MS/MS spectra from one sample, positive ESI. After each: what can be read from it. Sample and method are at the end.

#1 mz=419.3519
81.0699: 96 (C6H9+)
85.0284: 91 (C4H5O2+)
93.0698: 36 (C7H9+)
95.0855: 100 (C7H11+)
107.0855: 62 (C8H11+)
109.1012: 66 (C8H13+)
119.0856: 36 (C9H11+)
121.1013: 48 (C9H13+)
135.1170: 50 (C10H15+)
147.1171: 37 (C11H15+)
149.1325: 54 (C11H17+)
161.1323: 41 (C12H17+)
163.1482: 39 (C12H19+)
175.1483: 50 (C13H19+)
189.1642: 35 (C14H21+)
215.1796: 42 (C16H23+)
401.3411: 84 (C27H45O2+ (loss of H2O))
402.3443: 38
-> Ion formula C27H47O3+; adduct and structure open. Likely class: Steroids and steroid derivatives. Confidence 1.00. It comes off at 4.9 min.

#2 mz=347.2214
81.0699: 21 (C6H9+)
93.0698: 13 (C7H9+)
95.0854: 14 (C7H11+)
107.0856: 15 (C8H11+)
109.1014: 15 (C8H13+)
149.0962: 13 (C10H13O+)
165.0910: 100 (C10H13O2+)
166.0940: 12
177.0910: 16 (C11H13O2+)
191.1067: 15 (C12H15O2+)
203.1069: 53 (C13H15O2+)
205.1224: 15 (C13H17O2+)
217.1224: 13 (C14H17O2+)
249.1850: 18 (C16H25O2+ (loss of C5H6O2))
295.2271: 15
311.2002: 15 (C21H27O2+ (loss of 2 H2O))
329.2115: 26 (C21H29O3+ (loss of H2O))
347.2206: 20 (precursor)
-> Ion C21H31O4+, likely [M+H]+ of C21H30O4; structure open. Confidence 0.93. It comes off at 4.8 min.
Possible structures for C21H30O4 [M+H]+ (probability): Cc1c(C)c2c(c(C)c1O)C=CC(C)(CCCC(C)CCC(=O)O)O2 (in silico), p=0.13; something else, p=0.87

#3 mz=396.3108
60.0812: 17 (C3H10N+)
69.0701: 8 (C5H9+)
81.0700: 5 (C6H9+)
83.0856: 4
85.0284: 100 (C4H5O2+)
86.0317: 4
95.0855: 6 (C7H11+)
144.1019: 3
396.3104: 40 (precursor)
-> Ion formula C23H42NO4+; adduct and structure open. Likely class: Fatty Acyls. Confidence 1.00. It comes off at 4.8 min.

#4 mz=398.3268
60.0812: 14 (C3H10N+)
81.0700: 4
85.0285: 100 (C4H5O2+)
86.0318: 5
95.0855: 3
237.2211: 3
339.2528: 6 (C20H35O4+ (loss of C3H9N))
362.2667: 5
398.3267: 60 (precursor)
-> CAR 16:1, C23H43NO4, [M+H]+; acylcarnitine by its class-specific fragments. It comes off at 5.1 min.

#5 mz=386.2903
67.0545: 29 (C5H7+)
81.0700: 43 (C6H9+)
84.0808: 100 (C5H10N+)
85.0284: 72 (C4H5O2+)
93.0699: 38 (C7H9+)
95.0855: 39 (C7H11+)
105.0700: 21 (C8H9+)
107.0855: 33 (C8H11+)
109.1013: 24 (C8H13+)
119.0856: 21 (C9H11+)
121.1013: 35 (C9H13+)
133.1014: 23 (C10H13+)
135.1170: 35 (C10H15+)
147.1172: 25 (C11H15+)
149.1326: 21 (C11H17+)
243.2106: 24 (C18H27+)
259.2056: 24 (C18H27O+)
261.2212: 47 (C18H29O+)
-> Level 3: CAR 14:1;O | C21H39NO5 | [M+H]+. The places of the oxygens and of any double bond are not determined. It comes off at 5.1 min.

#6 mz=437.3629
81.0700: 47 (C6H9+)
93.0699: 23 (C7H9+)
95.0855: 47 (C7H11+)
107.0856: 31 (C8H11+)
109.1013: 42 (C8H13+)
121.1012: 29 (C9H13+)
123.1169: 23 (C9H15+)
133.1014: 31 (C10H13+)
135.1170: 33 (C10H15+)
147.1169: 26 (C11H15+)
149.1327: 26 (C11H17+)
161.1324: 34 (C12H17+)
175.1482: 29 (C13H19+)
189.1641: 24 (C14H21+)
201.1642: 23 (C15H21+)
215.1792: 23 (C16H23+)
401.3411: 100 (C27H45O2+ (loss of 2 H2O))
402.3446: 30
-> Ion C27H49O4+, likely [M+H]+ of C27H48O4; structure open. Likely class: Steroids and steroid derivatives. Confidence 0.98. It comes off at 4.9 min.

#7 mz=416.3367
60.0812: 12 (C3H10N+)
85.0284: 100 (C4H5O2+)
86.0318: 5
103.0390: 4
119.0857: 5 (C9H11+)
144.1021: 4
145.0497: 8 (C6H9O4+)
416.3367: 43 (precursor)
-> acylcarnitine; CAR 16:0;O; C23H45NO5; [M+H]+. It comes off at 4.9 min.

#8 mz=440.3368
60.0812: 13 (C3H10N+)
67.0545: 6 (C5H7+)
69.0701: 4 (C5H9+)
81.0699: 9 (C6H9+)
85.0284: 100 (C4H5O2+)
86.0317: 5
93.0698: 3
95.0855: 9 (C7H11+)
107.0856: 4
109.1012: 5 (C8H13+)
121.1013: 4 (C9H13+)
144.1020: 5 (C7H14NO2+)
145.0496: 4
440.3366: 23 (precursor)
-> Lipid: CAR 18:2;O (C25H45NO5, [M+H]+). It comes off at 4.7 min.

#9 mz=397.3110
69.0701: 17 (C5H9+)
81.0700: 21 (C6H9+)
83.0856: 16 (C6H11+)
85.0284: 91 (C4H5O2+)
93.0698: 16 (C7H9+)
95.0855: 25 (C7H11+)
97.1012: 24 (C7H13+)
105.0699: 17 (C8H9+)
107.0855: 21 (C8H11+)
109.1012: 25 (C8H13+)
119.0856: 18 (C9H11+)
133.1013: 18 (C10H13+)
145.1013: 27 (C11H13+)
147.1169: 20 (C11H15+)
159.1167: 24 (C12H15+)
213.1639: 18 (C16H21+)
357.2785: 20 (C24H37O2+ (loss of C3H4))
397.3103: 100 (precursor)
-> Ion formula C27H41O2+; adduct and structure open. Confidence 0.91. It comes off at 5.0 min.

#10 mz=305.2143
55.0547: 15 (C4H7+)
57.0703: 9 (C4H9+)
61.0110: 9 (C2H5S+)
67.0545: 8 (C5H7+)
69.0701: 29 (C5H9+)
81.0700: 20 (C6H9+)
83.0856: 24 (C6H11+)
92.0493: 7
95.0855: 19 (C7H11+)
97.1012: 17 (C7H13+)
109.1012: 13 (C8H13+)
121.1013: 8 (C9H13+)
133.1013: 7 (C10H13+)
135.1170: 8 (C10H15+)
158.9762: 13
275.0386: 7
287.2036: 100 (C16H31O2S+ (loss of H2O))
288.2071: 18
-> Ion C16H33O3S+, likely [M+H]+ of C16H32O3S; structure open. Confidence 0.94. It comes off at 4.6 min.

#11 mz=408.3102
81.0700: 44 (C6H9+)
85.0284: 17 (C4H5O2+)
85.0648: 15 (C5H9O+)
93.0698: 19 (C7H9+)
95.0856: 28 (C7H11+)
109.1013: 27 (C8H13+)
121.1013: 16 (C9H13+)
132.0657: 22
133.1015: 16 (C10H13+)
135.1169: 15 (C10H15+)
137.0602: 27 (C8H9O2+)
147.1168: 21 (C11H15+)
159.1168: 18 (C12H15+)
337.2526: 28 (C24H33O+ (loss of H9NO3))
355.2630: 100 (C24H35O2+ (loss of 2 H2O + NH3))
356.2663: 27
357.2783: 44
373.2740: 31 (C24H37O3+ (loss of H2O + NH3))
-> Ion formula C24H42NO4+; adduct and structure open. Likely class: Steroids and steroid derivatives. Confidence 1.00. It comes off at 5.1 min.

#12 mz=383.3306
69.0701: 18 (C5H9+)
81.0699: 30 (C6H9+)
85.0284: 38
95.0854: 33 (C7H11+)
104.0706: 26
107.0856: 16 (C8H11+)
109.1012: 33 (C8H13+)
121.1012: 15 (C9H13+)
133.1013: 19 (C10H13+)
135.1171: 16 (C10H15+)
145.1012: 17 (C11H13+)
147.1169: 16 (C11H15+)
159.1166: 20 (C12H15+)
213.1637: 14 (C16H21+)
227.1789: 13 (C17H23+)
365.3199: 100 (C27H41+ (loss of H2O))
366.3231: 37
383.3302: 25 (precursor)
-> Ion formula C27H43O+; adduct and structure open. Confidence 1.00. It comes off at 5.0 min.
Possible structures (probability): CC(C)=CCCC(C)C1CCC2C3C(O)CC4CC(O)CCC4(C)C3CC(O)C12C as [M+H-2H2O]+, p=0.07; CC(CCCC(C)(C)O)C1CCC2C3CC=C4CC(O)CCC4(C)C3C(O)CC12C as [M+H-2H2O]+, p=0.06; 24S,25-dihydroxycholesterol, CC(CCC(O)C(C)(C)O)C1CCC2C3CC=C4CC(O)CCC4(C)C3CCC12C as [M+H-2H2O]+, p=0.04; 7-dehydrodesmosterol, CC(C)=CCCC(C)C1CCC2C3=CC=C4CC(O)CCC4(C)C3CCC21C as [M+H]+, p=0.03; something else, p=0.80

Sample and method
Sample origin: Homo sapiens
MS platform: Q Exactive
Sample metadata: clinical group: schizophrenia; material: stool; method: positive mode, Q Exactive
Dataset: Schizophrenia and aging study
Accession: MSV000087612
